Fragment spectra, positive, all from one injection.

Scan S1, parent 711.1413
{85.0296, 25}
{97.0298, 19}
{105.0180, 23}
{109.0306, 21}
{127.0401, 77} (C6H7O3+)
{133.1028, 16}
{145.0507, 37}
{147.0314, 16}
{159.0280, 37}
{161.0623, 18}
{177.0562, 24}
{193.0845, 15}
{208.0999, 13}
{231.0517, 28}
{287.0562, 1000} (C15H11O6+)
{288.0598, 208}
{289.0586, 18}
{329.0614, 15}
{335.1379, 15}
{463.0881, 359} (C21H19O12+)
{464.0924, 81}
{465.0920, 15}
Identity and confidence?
Likely formula C30H30O20 ([M+H]+, ion C30H31O20+). Likely class: Flavonoids. Retention time: 3.0 min.

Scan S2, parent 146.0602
{65.0401, 38}
{89.0393, 52} (C7H5+ (loss of C2H3NO))
{90.0460, 75}
{91.0550, 1000} (C7H7+ (loss of C2HNO))
{92.0580, 93}
{103.0533, 34}
{106.0652, 17}
{115.0550, 248}
{116.0588, 140}
{117.0577, 899} (C8H7N+•)
{118.0657, 654} (C8H8N+ (loss of CO))
{119.0679, 82}
{126.0471, 15}
{127.0566, 41}
{128.0511, 23}
{129.0562, 23}
{142.0659, 113}
{143.0728, 516}
{144.0452, 22}
{144.0795, 380}
{144.1018, 55}
Identity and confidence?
The ion is C9H8NO+. Likely class: Indoles and derivatives. Possibly formed in the source. Retention time: 1.0 min.

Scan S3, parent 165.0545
{65.0396, 68} (C5H5+)
{80.0506, 133}
{81.0340, 50} (C5H5O+ (loss of C4H4O2))
{89.0382, 91} (C7H5+ (loss of C2H4O3))
{91.0551, 1000} (C7H7+ (loss of C2H2O3))
{92.0590, 88}
{96.0498, 56}
{103.0545, 65} (C8H7+ (loss of CH2O3))
{107.0507, 48}
{119.0504, 419} (C8H7O+ (loss of CH2O2))
{120.0452, 70}
{124.0860, 53}
{135.0415, 62}
{146.0575, 49}
{147.0453, 302} (C9H7O2+ (loss of H2O))
{148.0480, 64}
{151.0394, 69} (C8H7O3+ (loss of CH2))
What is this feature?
The ion is C9H9O3+. Retention time: 2.3 min.

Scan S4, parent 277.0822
{92.0482, 91}
{108.0442, 213} (C6H6NO+)
{115.0552, 112} (C9H7+)
{118.0653, 191} (C8H8N+)
{120.0811, 265} (C8H10N+)
{124.0871, 288}
{130.0659, 1000} (C9H8N+)
{131.0699, 82}
{132.0811, 206} (C9H10N+)
{142.0657, 485} (C10H8N+)
{143.0730, 122} (C10H9N+•)
{144.0817, 382} (C10H10N+)
{146.0600, 397} (C9H8NO+)
{156.0112, 122}
{158.0600, 84} (C10H8NO+)
{159.0931, 160} (C10H11N2+)
{169.0767, 87} (C11H9N2+)
{170.0609, 593} (C11H8NO+)
{185.0716, 109} (C11H9N2O+ (loss of C2H4O4))
{186.0330, 104}
{188.0715, 218} (C11H10NO2+ (loss of C2H3NO3))
{204.0446, 159}
Identity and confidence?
Likely formula C13H12N2O5 ([M+H]+, ion C13H13N2O5+). Retention time: 2.9 min.
Structure candidates for C13H12N2O5 [M+H]+, most likely first: 0.20 O=C(O)C(=O)NC(Cc1c[nH]c2ccccc12)C(=O)O (in silico) | 0.80 not listed

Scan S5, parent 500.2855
{70.0656, 109} (C4H8N+)
{109.0650, 101} (C7H9O+)
{109.1020, 80} (C8H13+)
{119.0860, 90} (C9H11+)
{128.0708, 80} (C6H10NO2+)
{130.0869, 194} (C6H12NO2+)
{133.1016, 143} (C10H13+)
{147.1176, 336} (C11H15+)
{149.1328, 81} (C11H17+)
{151.1118, 77} (C10H15O+)
{161.0603, 97} (C10H9O2+)
{165.1290, 77}
{173.1328, 178} (C13H17+)
{191.1422, 92}
{206.0804, 74}
{207.1393, 69}
{256.1190, 134} (C13H15F3N2+•)
{274.1283, 398} (C11H15F3N5+)
{292.1396, 1000} (C11H17F3N5O+)
{293.1423, 113}
{498.2711, 97}
{500.2853, 349} (C24H37F3N5O3+ (precursor))
Identity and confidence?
Formula only (level 4): C24H36F3N5O3, [M+H]+. Retention time: 3.0 min.

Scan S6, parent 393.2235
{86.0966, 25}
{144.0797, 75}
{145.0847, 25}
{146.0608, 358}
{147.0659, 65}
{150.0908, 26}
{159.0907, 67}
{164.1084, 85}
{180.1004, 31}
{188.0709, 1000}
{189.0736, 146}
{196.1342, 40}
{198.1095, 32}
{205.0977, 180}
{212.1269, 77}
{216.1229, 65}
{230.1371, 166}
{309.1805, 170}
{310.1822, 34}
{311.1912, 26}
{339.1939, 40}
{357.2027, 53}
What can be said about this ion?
Unassigned. Retention time: 1.1 min.

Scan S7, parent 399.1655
{85.0292, 74} (C4H5O2+)
{97.0296, 70} (C5H5O2+)
{103.0552, 215} (C8H7+)
{104.0559, 21}
{109.0301, 30}
{127.0403, 65} (C6H7O3+)
{131.0495, 1000} (C9H7O+)
{132.0467, 322}
{133.0509, 32}
{145.0274, 24}
{148.0523, 218} (C9H8O2+•)
{149.0572, 46}
{161.0612, 56} (C10H9O2+)
{162.0673, 47}
{163.0759, 254} (C10H11O2+)
{164.0783, 44}
{177.0568, 43}
{201.0917, 29}
{334.1794, 22}
{352.1895, 30}
{381.1462, 74}
{382.1476, 19}
Identity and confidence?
The ion is C19H27O9+. Retention time: 2.7 min.

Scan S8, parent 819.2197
{127.0386, 21}
{145.0503, 18}
{333.0609, 1000} (C16H13O8+)
{334.0643, 169}
{335.0660, 31}
{455.1181, 13}
{495.1141, 197} (C22H23O13+)
{496.1169, 51}
{657.1674, 43} (C28H33O18+)
{658.1689, 14}
What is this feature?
Likely formula C34H42O23 ([M+H]+, ion C34H43O23+). Retention time: 2.8 min.

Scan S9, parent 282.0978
{91.0550, 65} (C7H7+)
{98.9777, 64}
{103.0545, 209} (C8H7+)
{105.0699, 82} (C8H9+)
{108.0462, 56}
{120.0817, 1000} (C8H10N+)
{121.0818, 63}
{129.0713, 103} (C10H9+)
{131.0499, 82} (C9H7O+)
{144.0606, 63}
{144.0796, 80}
{154.0660, 64} (C11H8N+)
{157.0651, 155} (C11H9O+)
{159.0795, 70}
{172.0759, 201} (C11H10NO+)
{173.0610, 104} (C11H9O2+)
{182.0615, 203} (C12H8NO+)
{185.0673, 57}
{200.0713, 233} (C12H10NO2+ (loss of CH6O4))
{204.0724, 67}
{218.0817, 171} (C12H12NO3+ (loss of CH2O2 + H2O))
{237.1591, 61}
Which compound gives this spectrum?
Likely formula C13H15NO6 ([M+H]+, ion C13H16NO6+). Retention time: 3.0 min.
Structure candidates for C13H15NO6 [M+H]+, most likely first: 0.13 O=C(O)CC(O)C(=O)NC(Cc1ccccc1)C(=O)O (in silico) | 0.07 O=C(CC(O)C(=O)O)NC(Cc1ccccc1)C(=O)O (in silico) | 0.80 not listed

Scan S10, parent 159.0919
{65.0402, 25}
{72.9394, 33}
{89.0390, 35}
{90.0450, 31}
{103.0554, 87} (C8H7+ (loss of C2H4N2))
{105.0708, 88} (C8H9+ (loss of C2H2N2))
{115.0546, 745} (C9H7+ (loss of CH4N2))
{116.0558, 127}
{117.0576, 958} (C8H7N+•)
{118.0630, 114}
{130.0660, 1000} (C9H8N+ (loss of CH3N))
{131.0719, 183}
{132.0479, 39}
{132.0812, 720} (C9H10N+ (loss of HCN))
{133.0849, 69}
{134.0595, 34}
{140.0502, 73}
{141.0580, 46}
{142.0658, 220} (C10H8N+ (loss of NH3))
{143.0722, 148}
{157.0766, 97}
{159.0911, 195} (C10H11N2+ (precursor))
Identity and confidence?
The ion is C10H11N2+. Likely class: Indoles and derivatives. Retention time: 1.0 min.

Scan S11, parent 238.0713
{91.0553, 132} (C7H7+)
{103.0543, 458} (C8H7+)
{104.0574, 61}
{117.0568, 48}
{118.0660, 1000} (C8H8N+)
{119.0692, 157}
{120.0812, 194} (C8H10N+)
{128.0498, 389} (C9H6N+)
{129.0521, 59}
{131.0496, 30}
{136.0767, 56} (C8H10NO+)
{146.0609, 877} (C9H8NO+ (loss of C2H4O4))
{147.0631, 81}
{148.0735, 27}
{149.0611, 36}
{165.0543, 35}
{174.0541, 40}
{177.0546, 41} (C10H9O3+ (loss of CH3NO2))
{181.0851, 28}
{192.0677, 57}
{194.0840, 88}
{236.2220, 39}
Which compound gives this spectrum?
Likely formula C11H11NO5 ([M+H]+, ion C11H12NO5+). Likely class: Carboxylic acids and derivatives. Retention time: 2.4 min.
Structure candidates for C11H11NO5 [M+H]+, most likely first: 0.49 N-(carboxycarbonyl)-phenylalanine, O=C(O)C(=O)NC(Cc1ccccc1)C(=O)O | 0.51 not listed

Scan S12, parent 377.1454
{105.0336, 22}
{106.0382, 10}
{120.0814, 16}
{137.0621, 15}
{172.0874, 165} (C10H10N3+)
{173.0896, 15}
{175.0865, 13}
{190.0976, 13}
{198.0670, 37} (C11H8N3O+)
{200.0830, 69} (C11H10N3O+)
{214.0969, 15}
{216.0767, 137}
{218.0936, 13}
{243.0878, 1000}
{244.0908, 122}
{359.1369, 44} (C17H19N4O5+ (loss of H2O))
{360.1375, 14}
{377.1458, 250} (C17H21N4O6+ (precursor))
What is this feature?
Tentative: Riboflavin (C17H20N4O6, [M+H]+), Cc1cc2nc3c(O)nc(=O)nc-3n(CC(O)C(O)C(O)CO)c2cc1C, or a close isomer. Retention time: 2.9 min.

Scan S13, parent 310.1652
{91.0549, 19}
{115.0546, 13}
{119.0501, 59} (C8H7O+)
{145.0289, 19}
{146.0599, 11}
{147.0450, 101} (C9H7O2+ coumaroyl acylium)
{148.0482, 13}
{151.0374, 11}
{164.0488, 21}
{175.0397, 346}
{176.0425, 32}
{177.0542, 42}
{178.0594, 29}
{179.0710, 24} (C10H11O3+ from *C=Cc1cc(OC)c(O)c(OC)c1)
{207.0660, 238} (C11H11O4+ from *C(=O)C=Cc1cc(OC)c(O)c(OC)c1)
{208.0359, 13}
{208.0690, 32}
{236.0700, 34}
{251.0919, 1000} (C13H15O5+ from *CCOC(=O)C=Cc1cc(OC)c(O)c(OC)c1)
{252.0950, 119}
{253.0971, 17}
{308.2207, 24}
What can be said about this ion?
Level 2: Sinapine | C16H24NO5 | [M]+ | COc1cc(C=CC(=O)OCC[N+](C)(C)C)cc(OC)c1O Regioisomers cannot be ruled out by MS2. Compound class: Phenylpropanoids and polyketides > Cinnamic acids and derivatives. Retention time: 2.9 min.

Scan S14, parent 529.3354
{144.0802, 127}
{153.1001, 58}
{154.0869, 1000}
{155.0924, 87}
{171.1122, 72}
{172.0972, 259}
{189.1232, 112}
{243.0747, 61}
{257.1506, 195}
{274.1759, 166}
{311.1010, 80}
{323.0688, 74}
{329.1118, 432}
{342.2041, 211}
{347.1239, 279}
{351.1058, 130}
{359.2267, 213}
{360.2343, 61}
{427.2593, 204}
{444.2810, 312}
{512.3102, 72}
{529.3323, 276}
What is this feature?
Not annotated. Retention time: 1.7 min.

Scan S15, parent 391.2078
{98.0977, 51} (C6H12N+)
{116.0710, 171} (C5H10NO2+)
{128.1091, 63}
{150.0902, 109}
{164.1066, 170}
{180.1048, 65}
{182.1180, 54} (C10H16NO2+)
{194.1181, 70} (C11H16NO2+)
{198.1140, 66} (C10H16NO3+)
{212.1298, 235} (C11H18NO3+)
{216.1239, 265} (C10H18NO4+)
{230.1390, 1000} (C11H20NO4+)
{231.1454, 76}
{242.1039, 85} (C11H16NO5+)
{248.1516, 51}
{307.1648, 334}
{308.1773, 63}
{309.1809, 252} (C16H25N2O4+ (loss of CH6O4))
{339.1933, 66}
{355.1870, 258} (C17H27N2O6+ (loss of 2 H2O))
{357.2007, 69}
{373.1992, 85} (C17H29N2O7+ (loss of H2O))
Which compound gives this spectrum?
Likely formula C17H30N2O8 ([M+H]+, ion C17H31N2O8+). Retention time: 1.7 min.
Structure candidates for C17H30N2O8 [M+H]+, most likely first: 0.17 CC(C)CC(NCC(=O)C(O)C(O)C(O)CO)C(=O)N1CCCC1C(=O)O (in silico) | 0.03 CCC(C)C(NCC(=O)C(O)C(O)C(O)CO)C(=O)N1CCCC1C(=O)O (in silico) | 0.80 not listed

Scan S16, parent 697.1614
{85.0299, 12}
{109.0284, 17}
{127.0388, 56} (C6H7O3+)
{145.0494, 17}
{159.0296, 30}
{208.0988, 15}
{231.0508, 15}
{287.0556, 1000} (C15H11O6+)
{288.0593, 170}
{289.0636, 19}
{319.1290, 10}
{363.1555, 33}
{449.1085, 127} (C21H21O11+)
{450.1140, 32}
Best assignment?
Likely formula C30H32O19 ([M+H]+, ion C30H33O19+). Retention time: 3.1 min.

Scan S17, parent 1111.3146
{85.0313, 18}
{127.0374, 27}
{129.0547, 33}
{177.0550, 868} (C10H9O3+)
{178.0579, 90}
{195.0666, 35}
{261.0724, 27}
{303.0510, 1000} (C15H11O7+)
{304.0551, 193}
{305.0576, 35}
{321.0975, 195} (C16H17O7+)
{322.1032, 40}
{339.1081, 887} (C16H19O8+)
{340.1115, 198}
{341.1165, 35}
{449.1037, 15}
{465.1041, 321} (C21H21O12+)
{466.1079, 78}
{467.1132, 16}
{485.1659, 36}
{486.1676, 21}
{803.2001, 31}
Annotation?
Likely formula C49H58O29 ([M+H]+, ion C49H59O29+). Likely class: Flavonoids. Retention time: 3.0 min.

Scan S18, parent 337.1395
{85.0288, 117} (C4H5O2+)
{118.0666, 209} (C8H8N+)
{130.0656, 346} (C9H8N+)
{132.0814, 206} (C9H10N+)
{137.0219, 101}
{142.0509, 200} (C6H8NO3+)
{143.0703, 116} (C7H11O3+)
{144.0813, 386} (C10H10N+)
{146.0605, 839} (C9H8NO+)
{150.0632, 108}
{156.0793, 214}
{159.0913, 128}
{168.0817, 176} (C12H10N+)
{170.0613, 110} (C11H8NO+)
{183.0901, 212} (C9H13NO3+•)
{188.0708, 1000} (C11H10NO2+)
{205.1000, 113}
{206.0887, 166}
{208.0845, 96}
{228.1034, 106} (C14H14NO2+)
{229.0959, 244} (C10H15NO5+•)
{302.1027, 112} (C16H16NO5+ (loss of H2O + NH3))
Best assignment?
Likely formula C16H20N2O6 ([M+H]+, ion C16H21N2O6+). Retention time: 1.1 min.
Structure candidates for C16H20N2O6 [M+H]+, most likely first: 0.11 NC(Cc1cn(C2OCC(O)C(O)C2O)c2ccccc12)C(=O)O | 0.09 NC(Cc1cn(C2OC(CO)C(O)C2O)c2ccccc12)C(=O)O (in silico) | 0.08 O=C(O)C1Cc2c([nH]c3ccccc23)C(C(O)C(O)C(O)CO)N1 | 0.07 NC(Cc1c(C2OCC(O)C(O)C2O)[nH]c2ccccc12)C(=O)O | 0.65 not listed

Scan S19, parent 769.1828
{97.0286, 48} (C5H5O2+)
{99.0454, 49} (C5H7O2+)
{103.0391, 53} (C4H7O3+)
{127.0396, 190} (C6H7O3+)
{128.0431, 27}
{145.0505, 106} (C6H9O4+)
{163.0603, 32}
{177.0560, 59} (C10H9O3+)
{187.0614, 27}
{209.1531, 32}
{227.1131, 26}
{271.0820, 41} (C12H15O7+)
{287.0564, 1000} (C15H11O6+)
{288.0595, 197}
{289.0596, 22}
{317.0647, 84}
{329.0732, 28}
{463.0880, 610} (C21H19O12+)
{464.0913, 140}
{465.0957, 25}
{766.2792, 24}
{766.3782, 28}
Annotation?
Likely formula C33H36O21 ([M+H]+, ion C33H37O21+). Likely class: Flavonoids. Retention time: 3.1 min.
Structure candidates for C33H36O21 [M+H]+, most likely first: 0.19 CC(O)(CC(=O)O)CC(=O)OCC1OC(Oc2c(-c3ccc(O)cc3)oc3cc(OC4OC(C(=O)O)C(O)C(O)C4O)cc(O)c3c2=O)C(O)C(O)C1O (in silico) | 0.81 not listed

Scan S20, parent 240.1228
{103.0531, 32}
{107.0503, 28}
{111.0426, 40}
{118.0639, 25}
{124.0426, 42}
{125.0512, 52}
{126.0555, 445} (C6H8NO2+)
{127.0576, 26}
{135.0442, 25}
{138.0553, 286} (C7H8NO2+)
{148.0776, 25}
{149.0620, 39}
{152.0710, 219} (C8H10NO2+ (loss of C4H8O2))
{164.0691, 45}
{165.0741, 32}
{167.1060, 58}
{177.0929, 27}
{179.0949, 50}
{194.1179, 1000} (C11H16NO2+ (loss of CH2O2))
{195.1209, 115}
{215.0700, 30}
{240.1235, 196} (C12H18NO4+ (precursor))
Best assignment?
Likely formula C12H17NO4 ([M+H]+, ion C12H18NO4+). Likely class: Carboxylic acids and derivatives. Retention time: 2.8 min.
Structure candidates for C12H17NO4 [M+H]+, most likely first: 0.14 Cc1c(O)c(=O)ccn1C(CC(C)C)C(=O)O | 0.10 Cc1cc(O)cc(=O)n1C(CC(C)C)C(=O)O | 0.04 CCC(C)C(C(=O)O)n1ccc(=O)c(O)c1C | 0.72 not listed

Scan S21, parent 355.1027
{89.0399, 13} (C7H5+)
{117.0341, 50} (C8H5O+)
{135.0451, 126} (C8H7O2+)
{136.0468, 17}
{145.0286, 152} (C9H5O2+)
{146.0343, 11}
{163.0397, 1000} (C9H7O3+)
{164.0431, 90}
{177.0550, 16}
{229.0964, 12}
Identity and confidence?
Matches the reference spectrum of Chlorogenic Acid. Formula C16H18O9, ion [M+H]+, structure C1C(O)C(O)C(OC(=O)C=Cc2ccc(O)c(O)c2)CC1(O)C(=O)O. Could also be Cryptochlorogenic acid (O=C(C=Cc1ccc(O)c(O)c1)OC1C(O)CC(O)(C(=O)O)CC1O). Retention time: 2.5 min.

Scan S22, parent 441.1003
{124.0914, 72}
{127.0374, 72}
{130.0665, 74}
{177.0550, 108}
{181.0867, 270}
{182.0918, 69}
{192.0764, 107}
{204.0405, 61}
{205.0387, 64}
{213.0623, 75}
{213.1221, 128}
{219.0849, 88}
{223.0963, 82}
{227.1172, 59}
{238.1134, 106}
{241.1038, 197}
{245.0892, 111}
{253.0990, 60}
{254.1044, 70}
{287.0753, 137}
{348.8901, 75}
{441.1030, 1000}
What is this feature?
No annotation. Retention time: 2.2 min.

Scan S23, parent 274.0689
{84.0804, 45} (C5H10N+)
{103.0551, 49} (C8H7+)
{118.0647, 62} (C8H8N+)
{130.0654, 171} (C9H8N+)
{137.0634, 46}
{142.0645, 158}
{144.0810, 122} (C10H10N+)
{146.0621, 60}
{147.0437, 46} (C9H7O2+)
{170.0603, 1000} (C11H8NO+)
{171.0642, 81}
{172.0769, 48} (C11H10NO+)
{181.0654, 59}
{187.0854, 58}
{188.0738, 44}
{196.0733, 46} (C11H11NNaO+ (loss of CH2O4))
{197.0816, 43} (C10H13O4+ (loss of C2NNaO))
{198.0910, 71}
{200.1409, 44}
{202.0865, 124}
{226.1788, 173}
{272.1855, 43}
Annotation?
The ion is C12H13NNaO5+. Another ion of the same compound would help confirm this. Retention time: 3.0 min.

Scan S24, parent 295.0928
{70.0290, 11}
{84.0827, 12}
{86.0244, 13}
{88.0402, 76} (C3H6NO2+)
{94.0654, 91} (C6H8N+)
{98.0254, 12}
{99.0083, 32}
{104.0494, 30}
{116.0348, 20}
{120.0443, 110} (C7H6NO+)
{128.0496, 12}
{132.0448, 61} (C8H6NO+)
{136.0760, 29}
{146.0604, 1000} (C9H8NO+)
{147.0640, 111}
{150.0558, 42} (C8H8NO2+)
{156.0327, 22}
{174.0551, 265} (C10H8NO2+)
{175.0582, 24}
{189.1290, 14}
{192.0652, 21}
{238.1803, 16}
Annotation?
Likely formula C13H14N2O6 ([M+H]+, ion C13H15N2O6+). Retention time: 2.7 min.
Structure candidates for C13H14N2O6 [M+H]+, most likely first: 0.17 Nc1ccccc1C(=O)CC(NC(=O)CC(=O)O)C(=O)O (in silico) | 0.83 not listed

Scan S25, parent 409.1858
{118.0654, 27}
{132.0805, 27}
{142.0645, 12}
{144.0806, 66} (C10H10N+)
{146.0606, 314} (C9H8NO+)
{147.0640, 26}
{159.0919, 66} (C10H11N2+)
{166.0723, 12}
{170.0591, 24}
{188.0706, 1000} (C11H10NO2+)
{189.0744, 148}
{190.0753, 14}
{205.0974, 142} (C11H13N2O2+)
{206.0982, 17}
{325.1382, 15}
Which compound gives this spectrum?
The ion is C22H25N4O4+. Likely class: Indoles and derivatives. Retention time: 1.0 min.
Structure candidates for C11H12N2O2 [2M+H]+, most likely first: 0.30 Tryptophan, NC(Cc1c[nH]c2ccccc12)C(=O)O | 0.70 not listed

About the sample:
Study organism: Rhinoceros
Instrument: maXis
Preparation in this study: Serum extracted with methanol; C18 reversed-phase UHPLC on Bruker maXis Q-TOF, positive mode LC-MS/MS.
Dataset: SD Zoo - Rhino serum - 2020
MassIVE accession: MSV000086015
